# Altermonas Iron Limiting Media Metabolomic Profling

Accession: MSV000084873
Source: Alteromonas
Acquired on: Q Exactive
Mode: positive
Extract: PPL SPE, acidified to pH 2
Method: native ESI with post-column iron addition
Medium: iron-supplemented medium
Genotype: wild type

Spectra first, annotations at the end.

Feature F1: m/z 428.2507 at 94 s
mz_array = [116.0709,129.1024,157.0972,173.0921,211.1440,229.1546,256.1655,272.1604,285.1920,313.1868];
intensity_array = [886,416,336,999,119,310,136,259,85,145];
annotation = ["C5H10NO2+","C6H13N2O+","C7H13N2O2+","C7H13N2O3+","C11H19N2O2+","C11H21N2O3+","C12H22N3O3+","C12H22N3O4+","C13H25N4O3+","C14H25N4O4+"]
Feature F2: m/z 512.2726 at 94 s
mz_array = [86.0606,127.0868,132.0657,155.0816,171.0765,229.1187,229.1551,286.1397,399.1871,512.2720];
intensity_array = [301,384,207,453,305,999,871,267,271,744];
annotation = ["C4H8NO+","C6H11N2O+","C5H10NO3+","C7H11N2O2+","C7H11N2O3+","C10H17N2O4+","C11H21N2O3+","C12H20N3O5+","C17H27N4O7+","C23H38N5O8+ (precursor)"]
Feature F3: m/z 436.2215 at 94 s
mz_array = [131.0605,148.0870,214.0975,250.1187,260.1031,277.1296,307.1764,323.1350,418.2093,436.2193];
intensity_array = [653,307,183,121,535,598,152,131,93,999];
annotation = ["C8H7N2+","C8H10N3+","C12H12N3O+","C12H16N3O3+","C13H14N3O3+","C13H17N4O3+","C15H23N4O3+","C14H19N4O5+","C20H28N5O5+","C20H30N5O6+ (precursor)"]
Feature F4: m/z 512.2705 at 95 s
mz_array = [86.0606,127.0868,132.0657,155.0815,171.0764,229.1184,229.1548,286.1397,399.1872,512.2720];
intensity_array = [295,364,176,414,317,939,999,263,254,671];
annotation = ["C4H8NO+","C6H11N2O+","C5H10NO3+","C7H11N2O2+","C7H11N2O3+","C10H17N2O4+","C11H21N2O3+","C12H20N3O5+","C17H27N4O7+","C23H38N5O8+ (precursor)"]
Feature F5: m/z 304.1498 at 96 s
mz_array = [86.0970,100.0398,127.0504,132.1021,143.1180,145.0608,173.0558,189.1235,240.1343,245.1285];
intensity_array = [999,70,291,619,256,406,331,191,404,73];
annotation = ["C5H12N+","C4H6NO2+","C5H7N2O2+","C6H14NO2+","C7H15N2O+","C5H9N2O3+","C6H9N2O4+","C8H17N2O3+","C11H18N3O3+",""]
Feature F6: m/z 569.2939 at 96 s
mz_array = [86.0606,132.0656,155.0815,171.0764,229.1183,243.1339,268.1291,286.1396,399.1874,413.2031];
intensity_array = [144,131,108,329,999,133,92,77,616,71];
annotation = ["C4H8NO+","C5H10NO3+","C7H11N2O2+","C7H11N2O3+","C10H17N2O4+","C11H19N2O4+","C12H18N3O4+","C12H20N3O5+","C17H27N4O7+","C18H29N4O7+"]
Feature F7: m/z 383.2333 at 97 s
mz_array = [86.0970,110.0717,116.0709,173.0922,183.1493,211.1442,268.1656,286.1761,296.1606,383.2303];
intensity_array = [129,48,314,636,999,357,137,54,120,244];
annotation = ["C5H12N+","","C5H10NO2+","C7H13N2O3+","C10H19N2O+","C11H19N2O2+","","","","C23H31N2O3+ (precursor)"]
Feature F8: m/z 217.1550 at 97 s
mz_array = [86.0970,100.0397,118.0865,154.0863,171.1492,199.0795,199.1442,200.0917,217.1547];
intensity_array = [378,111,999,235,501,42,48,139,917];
annotation = ["C5H12N+","C4H6NO2+","C5H12NO2+","C8H12NO2+","C9H19N2O+","","C10H19N2O2+","","C10H21N2O3+ (precursor)"]
Feature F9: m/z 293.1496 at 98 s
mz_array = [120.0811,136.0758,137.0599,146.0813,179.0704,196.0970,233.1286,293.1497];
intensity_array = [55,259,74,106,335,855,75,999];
annotation = ["C8H10N+","C8H10NO+","C8H9O2+","C6H12NO3+","C10H11O3+","C10H14NO3+","C13H17N2O2+","C15H21N2O4+ (precursor)"]
Feature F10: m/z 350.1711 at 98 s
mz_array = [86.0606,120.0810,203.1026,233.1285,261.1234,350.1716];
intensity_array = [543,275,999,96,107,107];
annotation = ["C4H8NO+","C8H10N+","C8H15N2O4+","C13H17N2O2+","C14H17N2O3+","C17H24N3O5+ (precursor)"]
Feature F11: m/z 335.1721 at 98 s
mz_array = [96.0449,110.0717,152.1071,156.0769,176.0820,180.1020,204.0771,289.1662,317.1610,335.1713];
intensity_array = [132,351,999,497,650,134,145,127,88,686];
annotation = ["C5H6NO+","C5H8N3+","C9H14NO+","C6H10N3O2+","C9H10N3O+","C10H14NO2+","C10H10N3O2+","C15H21N4O2+","C16H21N4O3+","C16H23N4O4+ (precursor)"]
Feature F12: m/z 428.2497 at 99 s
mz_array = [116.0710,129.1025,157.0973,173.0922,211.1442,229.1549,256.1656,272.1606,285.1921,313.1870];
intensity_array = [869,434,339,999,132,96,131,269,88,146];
annotation = ["C5H10NO2+","C6H13N2O+","C7H13N2O2+","C7H13N2O3+","C11H19N2O2+","C11H21N2O3+","C12H22N3O3+","C12H22N3O4+","C13H25N4O3+","C14H25N4O4+"]

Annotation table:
F1 (428.2507): Likely formula C19H33N5O6 ([M+H]+, ion C19H34N5O6+). Class: Polypeptides.
Candidates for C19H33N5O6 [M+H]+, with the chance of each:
CC(C)C(NC(=O)CN)C(=O)NC(C(=O)NCC(=O)N1CCCC1C(=O)O)C(C)C (in silico) (0.13)
CC(C)C(N)C(=O)NCC(=O)NC(C(=O)NCC(=O)N1CCCC1C(=O)O)C(C)C (in silico) (0.08)
not listed (0.79)
F2 (512.2726): Likely formula C23H37N5O8 ([M+H]+, ion C23H38N5O8+).
F3 (436.2215): Likely formula C20H29N5O6 ([M+H]+, ion C20H30N5O6+). Class: Carboxylic acids and derivatives.
F4 (512.2705): Likely formula C23H37N5O8 ([M+H]+, ion C23H38N5O8+).
F5 (304.1498): Likely formula C12H21N3O6 ([M+H]+, ion C12H22N3O6+). Class: Polypeptides.
Candidates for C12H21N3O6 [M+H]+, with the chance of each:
Asp-Gly-Leu, CC(C)CC(NC(=O)CNC(=O)C(N)CC(=O)O)C(=O)O (0.17)
Asp-Gly-Ile, CCC(C)C(NC(=O)CNC(=O)C(N)CC(=O)O)C(=O)O (0.09)
not listed (0.74)
F6 (569.2939): Likely formula C25H40N6O9 ([M+H]+, ion C25H41N6O9+).
Candidates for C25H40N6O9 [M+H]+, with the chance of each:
CC(C)CC(NC(=O)CN)C(=O)N1CC(O)CC1C(=O)NCC(=O)N1CCCC1C(=O)N1CC(O)CC1C(=O)O (in silico) (0.08)
CCC(C)C(NC(=O)CN)C(=O)N1CC(O)CC1C(=O)NCC(=O)N1CCCC1C(=O)N1CC(O)CC1C(=O)O (in silico) (0.03)
not listed (0.89)
F7 (383.2333): C23H31N2O3+ fits the precursor and fragments; [M+H]+ of C23H30N2O3. Structure not assigned.
F8 (217.1550): Likely formula C10H20N2O3 ([M+H]+, ion C10H21N2O3+). Class: Carboxylic acids and derivatives.
F9 (293.1496): Likely formula C15H20N2O4 ([M+H]+, ion C15H21N2O4+). Class: Carboxylic acids and derivatives.
F10 (350.1711): Likely formula C17H23N3O5 ([M+H]+, ion C17H24N3O5+). Class: Carboxylic acids and derivatives.
Candidates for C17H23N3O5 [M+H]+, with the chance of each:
CC(NC(=O)C1CC(O)CN1C(=O)C(N)Cc1ccccc1)C(=O)O (in silico) (0.20)
not listed (0.80)
F11 (335.1721): Ion formula C16H23N4O4+; adduct and structure open. Class: Carboxylic acids and derivatives.
F12 (428.2497): Likely formula C19H33N5O6 ([M+H]+, ion C19H34N5O6+). Class: Polypeptides.
Candidates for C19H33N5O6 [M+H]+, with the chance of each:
CC(C)C(NC(=O)CN)C(=O)NC(C(=O)NCC(=O)N1CCCC1C(=O)O)C(C)C (in silico) (0.13)
CC(C)C(N)C(=O)NCC(=O)NC(C(=O)NCC(=O)N1CCCC1C(=O)O)C(C)C (in silico) (0.08)
not listed (0.79)
